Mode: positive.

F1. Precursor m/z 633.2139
159.0380 / 2.2, 163.0776 / 1.3, 271.0422 / 3.2, 384.1432 / 1.4, 385.1624 / 19.5, 386.1655 / 5.2, 547.2133 / 12.1, 548.2167 / 2.7, 549.2225 / 1.3, 571.2120 / 1.8, 589.2255 / 47.2 "C28H38NaO12+", 590.2303 / 17.7, 591.2268 / 4.8, 633.2145 / 100.0 "C29H38NaO14+ precursor"
Call: Ion C29H38NaO14+, likely [M+Na]+ of C29H38O14; structure open. Retention time: 233 s.
Structure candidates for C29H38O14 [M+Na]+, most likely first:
COc1cc(CC(CO)C(CO)Cc2ccc(OC3OC(COC(=O)CC(=O)O)C(O)C(O)C3O)c(OC)c2)ccc1O (in silico) 0.12
something else 0.88

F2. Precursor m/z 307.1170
105.0685 / 15.5 "C8H9+", 118.0405 / 13.3 "C8H6O+•", 133.0638 / 100.0 "C9H9O+", 137.0586 / 38.7 "C8H9O2+", 149.0587 / 29.9 "C9H9O2+", 161.0587 / 17.8 "C10H9O2+", 165.0538 / 22.9 "C9H9O3+", 176.0462 / 15.5 "C10H8O3+•", 177.0539 / 27.2 "C10H9O3+", 179.0690 / 17.6 "C10H11O3+", 189.0903 / 18.0 "C12H13O2+", 191.0695 / 43.0 "C11H11O3+", 207.0648 / 20.9 "C11H11O4+", 209.0797 / 12.9 "C11H13O4+"
Call: The ion is C16H19O6+. Retention time: 413 s.

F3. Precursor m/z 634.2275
121.0278 / 87.7 "C7H5O2+", 122.0326 / 9.8, 131.0480 / 100.0 "C9H7O+", 137.0567 / 9.7, 161.0587 / 46.3 "C10H9O2+", 162.0642 / 8.6, 163.0729 / 42.7, 179.0686 / 13.1 "C10H11O3+", 199.0739 / 7.3 "C13H11O2+", 291.1016 / 22.5 "C19H15O3+", 323.1266 / 13.0 "C20H19O4+", 429.1336 / 46.7, 430.1336 / 7.2 "C18H24NO11+", 461.1595 / 8.5 "C27H25O7+"
Call: Ion C34H36NO11+, likely [M+NH4]+ of C34H32O11; structure open. Class: Furanoid lignans. Retention time: 350 s.
Structure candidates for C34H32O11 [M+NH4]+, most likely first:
COc1cc(C(O)C(COC(=O)c2ccc(O)cc2)Oc2ccc(C=CCOC(=O)c3ccc(O)cc3)cc2OC)ccc1O (in silico) 0.12
COc1ccc(C(O)C(COC(=O)c2ccc(O)cc2)Oc2ccc(C=CCOC(=O)c3ccc(O)cc3)cc2OC)cc1O (in silico) 0.09
something else 0.79

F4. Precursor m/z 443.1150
149.0194 / 11.4 "C6H6NaO3+", 150.0222 / 1.9, 229.0686 / 2.8, 311.0797 / 2.2, 317.0833 / 31.0, 318.0874 / 2.7, 443.1157 / 100.0 "C17H24NaO12+ precursor"
Call: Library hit: Cc1occc(=O)c1OC1OC(COC2OCC(O)(CO)C2O)C(O)C(O)C1O; C17H24O12; [M+Na]+. Stereochemistry is not determined. Class: Organooxygen compounds. Retention time: 41 s.

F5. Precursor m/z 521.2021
103.0536 / 10.2 "C8H7+", 131.0483 / 100.0 "C9H7O+", 132.0517 / 9.9, 133.0636 / 7.0 "C9H9O+", 137.0587 / 4.1 "C8H9O2+", 161.0594 / 20.6 "C10H9O2+", 162.0643 / 2.4, 163.0746 / 22.7 "C10H11O2+", 164.0775 / 2.5
Call: The ion is C26H33O11+. Retention time: 196 s.

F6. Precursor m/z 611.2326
109.0277 / 4.9 "C6H5O2+", 127.0378 / 13.7 "C6H7O3+", 133.0636 / 15.4 "C9H9O+", 137.0585 / 100.0 "C8H9O2+", 138.0620 / 9.7, 145.0485 / 5.3 "C6H9O4+", 151.0740 / 9.6 "C9H11O2+", 159.0269 / 5.5 "C6H7O5+", 163.0746 / 38.7 "C10H11O2+", 203.1049 / 8.0 "C13H15O2+", 295.1320 / 18.0 "C19H19O3+", 327.1588 / 26.0 "C20H23O4+", 328.1629 / 7.6, 351.1582 / 5.5 "C22H23O4+"
Call: Ion C29H39O14+, likely [M+H]+ of C29H38O14; structure open. Class: Lignan glycosides. Retention time: 232 s.
Structure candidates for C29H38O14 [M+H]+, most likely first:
COc1cc(CC(CO)C(COC2OC(COC(=O)CC(=O)O)C(O)C(O)C2O)Cc2ccc(O)c(OC)c2)ccc1O (in silico) 0.18
something else 0.82

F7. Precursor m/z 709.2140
145.0277 / 12.9 "C9H5O2+", 161.0587 / 2.3, 162.0667 / 7.0, 177.0539 / 100.0 "C10H9O3+", 178.0576 / 11.3, 291.0648 / 2.8, 323.0898 / 3.5
Call: The ion is C36H37O15+. Retention time: 320 s.

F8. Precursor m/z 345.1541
91.0517 / 6.8, 93.0688 / 7.6 "C7H9+", 97.0254 / 6.6, 107.0476 / 5.1 "C7H7O+", 111.0790 / 16.8 "C7H11O+", 121.0635 / 13.9 "C8H9O+", 125.0221 / 10.5 "C6H5O3+", 135.0784 / 13.1, 137.0958 / 15.5 "C9H13O+", 139.0743 / 100.0 "C8H11O2+", 140.0808 / 8.9, 143.0350 / 8.6, 163.0758 / 7.0, 181.0836 / 7.0
Call: The ion is C16H25O8+. Retention time: 205 s.

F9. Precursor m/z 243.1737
91.0538 / 53.6 "C7H7+", 105.0676 / 15.8, 115.0533 / 100.0 "C9H7+", 116.0603 / 24.5 "C9H8+•", 117.0680 / 31.2, 128.0617 / 21.4 "C10H8+•", 129.0685 / 29.9 "C10H9+", 131.0853 / 22.5 "C10H11+", 141.0688 / 21.1 "C11H9+", 142.0763 / 14.6 "C11H10+•", 144.0571 / 16.9 "C10H8O+•", 145.0624 / 16.1, 155.0840 / 15.2 "C12H11+", 243.1735 / 21.9 "C17H23O+ precursor"
Call: The ion is C17H23O+. Retention time: 418 s.
Structure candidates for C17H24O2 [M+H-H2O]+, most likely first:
falcarindiol, C=CC(O)C#CC#CC(O)C=CCCCCCCC 0.11
something else 0.89

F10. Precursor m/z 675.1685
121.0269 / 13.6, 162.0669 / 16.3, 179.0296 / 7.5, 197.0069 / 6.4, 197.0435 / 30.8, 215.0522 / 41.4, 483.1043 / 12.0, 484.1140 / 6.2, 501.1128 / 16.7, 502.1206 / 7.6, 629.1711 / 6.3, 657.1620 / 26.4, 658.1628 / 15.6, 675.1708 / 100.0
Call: Unknown. Retention time: 303 s.

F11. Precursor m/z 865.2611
127.0379 / 100.0 "C6H7O3+", 128.0414 / 6.8, 145.0486 / 12.0 "C6H9O4+", 163.0591 / 2.6, 187.0598 / 2.8, 271.0808 / 3.6, 289.0909 / 4.8 "C12H17O8+", 433.1337 / 42.3 "C18H25O12+", 434.1375 / 9.0
Call: The ion is C36H49O24+. Class: Saccharolipids. Retention time: 183 s.
Structure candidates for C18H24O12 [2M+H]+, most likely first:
Licoagroside B, Cc1occc(=O)c1OC1OC(COC(=O)CC(C)(O)CC(=O)O)C(O)C(O)C1O 0.30
something else 0.70

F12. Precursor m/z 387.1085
91.0533 / 8.3 "C7H7+", 123.0439 / 18.1 "C7H7O2+", 131.0483 / 10.9 "C9H7O+", 137.0599 / 10.7 "C8H9O2+", 147.0435 / 9.6 "C9H7O2+", 149.0592 / 12.4 "C9H9O2+", 150.0658 / 15.2 "C9H10O2+•", 193.0482 / 24.1 "C10H9O4+", 205.0510 / 8.4, 308.0663 / 12.4 "C18H12O5+•", 311.0555 / 10.1 "C17H11O6+", 325.1046 / 10.0 "C19H17O5+", 326.0775 / 100.0 "C18H14O6+•", 351.0863 / 15.7 "C20H15O6+"
Call: Ion C20H19O8+, likely [M+H]+ of C20H18O8; structure open. Retention time: 273 s.

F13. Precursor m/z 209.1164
110.0345 / 19.8 "C6H6O2+•", 119.0473 / 15.0 "C8H7O+", 125.0573 / 41.0, 131.0474 / 16.8 "C9H7O+", 133.0611 / 7.4, 147.0417 / 10.8, 151.0726 / 15.4, 153.0544 / 100.0 "C8H9O3+", 154.0588 / 8.2, 161.0626 / 9.1, 167.0699 / 7.2 "C9H11O3+", 168.0763 / 43.9 "C9H12O3+•", 179.0689 / 9.6 "C10H11O3+", 194.0969 / 8.9
Call: Ion C12H17O3+, likely [M+H]+ of C12H16O3; structure open. Class: Phenol ethers. Retention time: 348 s.
Structure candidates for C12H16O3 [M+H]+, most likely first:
Elemicin, C=CCc1cc(OC)c(OC)c(OC)c1 0.55
gamma-Asarone, C=CCc1cc(OC)c(OC)cc1OC 0.20
something else 0.25

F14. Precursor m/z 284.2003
130.0634 / 53.5 "C9H8N+", 131.0704 / 11.3, 143.0717 / 5.4, 144.0792 / 5.8 "C10H10N+", 156.0798 / 83.1 "C11H10N+", 157.0874 / 100.0 "C11H11N+•", 158.0925 / 20.7, 170.0945 / 19.9 "C12H12N+", 184.0743 / 13.5 "C12H10NO+", 186.0903 / 5.3 "C12H12NO+", 198.0910 / 5.4 "C13H12NO+", 201.0549 / 8.0, 256.2046 / 6.7 "C18H26N+", 284.2003 / 84.3 "C19H26NO+ precursor"
Call: Ion C19H26NO+, likely [M+H]+ of C19H25NO; structure open. Retention time: 419 s.

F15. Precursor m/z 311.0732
131.0470 / 2.8 "C7H8NaO+", 149.0198 / 62.7 "C6H6NaO3+", 150.0276 / 3.2, 167.0319 / 3.3 "C8H7O4+", 182.9942 / 2.7, 185.0406 / 12.0 "C6H10NaO5+", 201.0103 / 3.1, 264.1254 / 3.3, 311.0729 / 100.0 "C12H16NaO8+ precursor"
Call: Ion C12H16NaO8+, likely [M+Na]+ of C12H16O8; structure open. Retention time: 32 s.
Structure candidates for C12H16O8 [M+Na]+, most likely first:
Cc1occc(=O)c1OC1OC(CO)C(O)C(O)C1O 0.10
Glucosylisomaltol, CC(=O)c1occc1OC1OC(CO)C(O)C(O)C1O 0.07
something else 0.83

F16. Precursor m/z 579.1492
175.0381 / 18.0 "C10H7O3+", 311.0919 / 12.2 "C18H15O5+", 340.0572 / 29.0 "C18H12O7+•", 355.0818 / 14.5 "C19H15O7+", 367.0822 / 10.2, 368.0887 / 19.1 "C20H16O7+•", 469.1276 / 9.9 "C28H21O7+", 482.0997 / 100.0 "C28H18O8+•", 483.1024 / 33.0, 497.1213 / 10.7 "C29H21O8+", 525.1186 / 42.4 "C30H21O9+", 526.1219 / 12.8, 543.1277 / 77.3 "C30H23O10+", 544.1291 / 26.5
Call: Ion C30H27O12+, likely [M+H]+ of C30H26O12; structure open. Retention time: 296 s.
Structure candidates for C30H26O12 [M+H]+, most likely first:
COc1cc(O)c(C(=O)O)c(-c2c(C)cc(O)c(O)c2-c2c(O)c(O)cc(C)c2-c2cc(OC)cc(O)c2C(=O)O)c1 0.15
COc1cc(C=CC(=O)O)cc(C(=Cc2cc(OC)c(O)c(-c3cc(C=CC(=O)O)cc(OC)c3O)c2)C(=O)O)c1O 0.13
something else 0.72

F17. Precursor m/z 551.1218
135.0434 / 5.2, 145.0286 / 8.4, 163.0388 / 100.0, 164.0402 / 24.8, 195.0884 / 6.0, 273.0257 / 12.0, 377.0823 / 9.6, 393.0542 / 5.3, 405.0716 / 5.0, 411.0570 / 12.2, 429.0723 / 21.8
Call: No annotation. Retention time: 130 s.

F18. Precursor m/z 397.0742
149.0191 / 71.9 "C6H6NaO3+", 150.0238 / 5.2, 177.0130 / 5.7, 185.0376 / 6.5, 227.0563 / 9.4, 271.0436 / 13.7 "C11H11O8+", 311.0742 / 51.2, 312.0755 / 8.9, 353.0839 / 85.7 "C14H18NaO9+", 354.0849 / 11.8, 379.0688 / 4.2, 397.0742 / 100.0 "C15H18NaO11+ precursor"
Call: Ion C15H18NaO11+, likely [M+Na]+ of C15H18O11; structure open. Class: Organooxygen compounds. Retention time: 108 s.
Structure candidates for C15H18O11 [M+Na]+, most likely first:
Cc1occc(=O)c1OC1OC(COC(=O)CC(=O)O)C(O)C(O)C1O (in silico) 0.17
Cc1cc(OC2OC(COC(=O)CC(=O)O)C(O)C(O)C2O)cc(=O)o1 (in silico) 0.03
something else 0.80

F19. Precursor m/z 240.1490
91.0533 / 13.0 "C7H7+ (*c1ccccc1C)", 93.0580 / 8.9, 106.0645 / 57.7 "C7H8N+ (*Nc1ccccc1C)", 107.0678 / 5.0, 108.0797 / 47.2 "C7H10N+ (*Nc1ccccc1C)", 116.0484 / 38.5 "C8H6N+", 119.0603 / 4.3, 132.0679 / 7.5, 133.0757 / 100.0 "C8H9N2+ (*C(N)=Nc1ccccc1C)", 134.0584 / 4.5, 134.0753 / 9.3, 223.1208 / 32.4 "C15H15N2+", 224.1264 / 4.9, 240.1492 / 56.6 "C15H18N3+ precursor"
Call: [M+H]+ of Ditolylguanidine (C15H17N3); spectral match. Cc1ccccc1N=C(N)Nc1ccccc1C. Belongs to Benzenoids > Benzene and substituted derivatives. Retention time: 234 s.

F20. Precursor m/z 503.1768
85.0282 / 5.4 "C4H5O2+", 129.0548 / 3.7, 177.0537 / 13.0 "C10H9O3+", 193.0494 / 20.3 "C10H9O4+", 194.0526 / 2.3, 195.0646 / 100.0 "C10H11O4+", 196.0682 / 13.6, 357.1202 / 4.7
Call: Ion C22H31O13+, likely [M+H]+ of C22H30O13; structure open. Retention time: 200 s.
Structure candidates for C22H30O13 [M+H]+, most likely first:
C=CC1C2=CCOC(=O)C2=COC1OC1OC(COC2OC(C)C(O)C(O)C2O)C(O)C(O)C1O (in silico) 0.20
Clemomandshuricoside B, COc1cc(C=CC(=O)OC2OC(COC3OC(C)C(O)C(O)C3O)C(O)C(O)C2O)ccc1O 0.05
something else 0.75

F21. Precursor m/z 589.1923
127.0374 / 11.5 "C6H7O3+", 137.0585 / 100.0 "C8H9O2+", 161.0586 / 22.4 "C10H9O2+", 175.0739 / 35.3 "C11H11O2+", 187.0753 / 16.8 "C12H11O2+", 199.0733 / 14.3 "C13H11O2+", 247.0742 / 11.7 "C17H11O2+", 251.1056 / 21.0 "C17H15O2+", 279.1002 / 38.2 "C18H15O3+", 291.0998 / 37.9 "C19H15O3+", 292.1056 / 11.5, 311.1272 / 95.5 "C19H19O4+", 312.1317 / 20.0, 323.1275 / 35.6 "C20H19O4+"
Call: The ion is C29H33O13+. Retention time: 239 s.

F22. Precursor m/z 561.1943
131.0494 / 2.1 "C9H7O+", 161.0589 / 1.4 "C10H9O2+", 163.0765 / 1.1, 175.0366 / 2.5 "C8H8NaO3+", 202.0584 / 5.3 "C10H11NaO3+•", 219.0631 / 2.3, 220.0672 / 1.1, 351.1047 / 9.2, 365.1217 / 9.1 "C18H21O8+", 366.1265 / 2.0, 381.1118 / 1.5 "C16H22NaO9+", 399.1419 / 21.9, 400.1449 / 4.4, 561.1944 / 100.0 "C26H34NaO12+ precursor"
Call: Ion C26H34NaO12+, likely [M+Na]+ of C26H34O12; structure open. Class: Lignan glycosides. Retention time: 197 s.
Structure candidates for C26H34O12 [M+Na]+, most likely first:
Citrusin A, COc1cc(C=CCO)ccc1OC(CO)C(O)c1ccc(OC2OC(CO)C(O)C(O)C2O)c(OC)c1 0.45
COc1cc(C(O)C(COC2OC(CO)C(O)C(O)C2O)Oc2ccc(C=CCO)cc2OC)ccc1O 0.04
COc1ccc(C=CCO)cc1OC(CO)C(O)c1ccc(OC2OC(CO)C(O)C(O)C2O)c(OC)c1 0.03
something else 0.48

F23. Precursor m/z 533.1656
137.0606 / 11.0, 147.0428 / 9.0 "C9H7O2+", 149.0580 / 8.2 "C9H9O2+", 150.0661 / 6.5, 161.0595 / 33.1 "C10H9O2+", 162.0660 / 100.0 "C10H10O2+•", 163.0380 / 12.1 "C9H7O3+", 163.0704 / 17.5, 177.0543 / 19.6 "C10H9O3+", 178.0600 / 11.0, 311.0914 / 13.0 "C18H15O5+", 323.0895 / 69.2 "C19H15O5+", 324.0933 / 14.7, 341.1010 / 27.6 "C19H17O6+"
Call: Ion C26H29O12+, likely [M+H]+ of C26H28O12; structure open. Retention time: 259 s.

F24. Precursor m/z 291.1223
83.0488 / 53.3 "C5H7O+", 103.0546 / 5.8 "C8H7+", 105.0695 / 14.2 "C8H9+", 115.0526 / 6.1 "C9H7+", 118.0402 / 14.5 "C8H6O+•", 133.0639 / 100.0 "C9H9O+", 134.0680 / 11.0, 137.0579 / 3.9, 147.0445 / 3.8, 161.0594 / 13.6 "C10H9O2+", 176.0461 / 10.2 "C10H8O3+•", 191.0697 / 41.2 "C11H11O3+", 192.0713 / 3.4, 209.0806 / 3.3
Call: The ion is C16H19O5+. Class: Benzodioxoles. Retention time: 451 s.
Structure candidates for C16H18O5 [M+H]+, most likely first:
CC=C(C)C(=O)OCC=Cc1cc(OC)c2c(c1)OCO2 (in silico) 0.10
CC=C(C)C(=O)OC(=CC)c1cc(OC)c2c(c1)OCO2 (in silico) 0.05
COc1cc(C=CCOC(=O)C=C(C)C)cc2c1OCO2 (in silico) 0.04
something else 0.81

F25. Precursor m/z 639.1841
103.0523 / 8.3, 121.0271 / 24.3 "C7H5O2+", 131.0483 / 100.0 "C9H7O+", 132.0507 / 10.4, 133.0638 / 8.2 "C9H9O+", 147.0428 / 10.5 "C9H7O2+", 161.0591 / 41.4 "C10H9O2+", 163.0748 / 52.7 "C10H11O2+", 164.0767 / 7.4, 179.0694 / 17.2 "C10H11O3+", 185.0565 / 14.0 "C10H10NaO2+", 291.1016 / 9.6, 501.1513 / 9.8, 639.1811 / 9.0 "C34H32NaO11+ precursor"
Call: Ion C34H32NaO11+, likely [M+Na]+ of C34H32O11; structure open. Class: Furanoid lignans. Retention time: 350 s.
Structure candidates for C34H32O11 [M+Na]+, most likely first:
COc1cc(C(O)C(COC(=O)c2ccc(O)cc2)Oc2ccc(C=CCOC(=O)c3ccc(O)cc3)cc2OC)ccc1O (in silico) 0.16
COc1ccc(C(O)C(COC(=O)c2ccc(O)cc2)Oc2ccc(C=CCOC(=O)c3ccc(O)cc3)cc2OC)cc1O (in silico) 0.08
something else 0.76

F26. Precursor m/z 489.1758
131.0476 / 18.8 "C9H7O+", 137.0591 / 100.0 "C8H9O2+", 147.0429 / 47.3 "C9H7O2+", 161.0589 / 29.3 "C10H9O2+", 173.0586 / 14.7 "C11H9O2+", 185.0607 / 11.3, 249.0904 / 10.9 "C17H13O2+", 251.1058 / 19.2 "C17H15O2+", 259.0742 / 11.7 "C18H11O2+", 265.0847 / 14.7 "C17H13O3+", 277.0847 / 29.8 "C18H13O3+", 279.1021 / 11.1, 297.1129 / 42.2, 309.1104 / 10.5 "C19H17O4+"
Call: The ion is C25H29O10+. Retention time: 193 s.

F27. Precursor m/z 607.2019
103.0539 / 12.2 "C8H7+", 127.0408 / 3.3, 131.0480 / 100.0 "C9H7O+", 132.0557 / 3.4, 133.0648 / 6.8 "C9H9O+", 137.0582 / 9.8 "C8H9O2+", 147.0403 / 2.9, 161.0585 / 28.2 "C10H9O2+", 162.0645 / 4.6, 163.0734 / 34.2 "C10H11O2+", 179.0711 / 3.4, 291.1010 / 4.2 "C19H15O3+", 297.1093 / 5.2 "C18H17O4+", 323.1261 / 3.7
Call: The ion is C29H35O14+. Retention time: 215 s.

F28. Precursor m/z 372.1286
117.0324 / 7.0 "C8H5O+", 135.0434 / 10.7 "C8H7O2+", 136.0473 / 2.5, 145.0289 / 10.7, 163.0381 / 100.0 "C9H7O3+", 164.0408 / 9.8, 231.0176 / 2.3, 249.0294 / 2.5, 273.0246 / 5.5
Call: Ion C16H22NO9+, likely [M+NH4]+ of C16H18O9; structure open. Class: Cinnamic acids and derivatives. Retention time: 131 s.

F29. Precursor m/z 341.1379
133.0644 / 14.2 "C9H9O+", 137.0585 / 100.0 "C8H9O2+", 161.0579 / 15.6 "C10H9O2+", 175.0743 / 23.3 "C11H11O2+", 191.0858 / 15.6 "C15H11+", 199.0743 / 15.0 "C13H11O2+", 203.0836 / 17.0 "C16H11+", 219.0789 / 35.9 "C16H11O+", 231.0805 / 24.0 "C17H11O+", 248.0825 / 14.1 "C17H12O2+•", 251.1058 / 45.1 "C17H15O2+", 263.1053 / 13.3 "C18H15O2+", 277.0838 / 12.9 "C18H13O3+", 291.1014 / 13.4 "C19H15O3+"
Call: The ion is C20H21O5+. Retention time: 338 s.

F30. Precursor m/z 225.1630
91.0540 / 30.1 "C7H7+", 115.0532 / 87.8 "C9H7+", 128.0613 / 83.1 "C10H8+•", 129.0691 / 59.0 "C10H9+", 141.0690 / 97.7 "C11H9+", 142.0770 / 31.3 "C11H10+•", 152.0608 / 44.8, 153.0682 / 100.0 "C12H9+", 154.0759 / 67.7 "C12H10+•", 155.0847 / 76.5 "C12H11+", 167.0850 / 51.2 "C13H11+", 169.1003 / 38.8 "C13H13+", 183.1150 / 28.3 "C14H15+", 225.1638 / 32.8 "C17H21+ precursor"
Call: The ion is C17H21+. Retention time: 418 s.

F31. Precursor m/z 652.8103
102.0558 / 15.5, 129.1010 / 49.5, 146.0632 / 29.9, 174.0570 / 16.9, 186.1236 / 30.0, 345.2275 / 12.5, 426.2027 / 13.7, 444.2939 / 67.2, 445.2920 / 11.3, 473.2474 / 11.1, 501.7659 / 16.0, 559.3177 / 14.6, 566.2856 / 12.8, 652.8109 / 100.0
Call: No confident match or formula. Retention time: 213 s.

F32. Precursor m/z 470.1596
103.0519 / 3.8, 130.0488 / 3.9, 131.0478 / 100.0 "C9H7O+", 132.0521 / 8.8, 162.0223 / 10.2, 163.0754 / 22.4 "C10H11O2+", 164.0780 / 2.3, 179.0468 / 12.5, 223.0593 / 2.4, 233.0554 / 4.7 "C11H9N2O4+", 245.0588 / 2.6, 291.0697 / 2.6, 308.0936 / 7.9 "C15H18NO4S+", 309.0936 / 2.3
Call: Ion C20H28N3O8S+, likely [M+H]+ of C20H27N3O8S; structure open. Class: Carboxylic acids and derivatives. Retention time: 212 s.
Structure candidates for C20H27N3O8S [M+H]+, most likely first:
COc1cc(C=CCSCC(NC(=O)CCC(N)C(=O)O)C(=O)NCC(=O)O)ccc1O 0.23
COc1cc(C=CCNC(CCC(=O)NC(CS)C(=O)NCC(=O)O)C(=O)O)ccc1O (in silico) 0.05
something else 0.72

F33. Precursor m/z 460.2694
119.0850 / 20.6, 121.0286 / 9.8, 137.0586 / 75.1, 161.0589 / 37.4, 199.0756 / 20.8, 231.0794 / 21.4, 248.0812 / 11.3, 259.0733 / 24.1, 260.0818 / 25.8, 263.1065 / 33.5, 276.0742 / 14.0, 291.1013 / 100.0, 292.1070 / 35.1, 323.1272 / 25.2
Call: Unassigned. Retention time: 378 s.

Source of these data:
Source given for the study: food metagenome
MS platform: maXis
Sample: method: C18 reverse phase UHPLC, ESI positive, Bruker maXis impact HD; food category: food_source_plant; setting: solid material, frozen; extract: ethanol-water (19:1); material: Carrots_raw
Study: GFOP - Food - Beverage - Data set 1
Tags: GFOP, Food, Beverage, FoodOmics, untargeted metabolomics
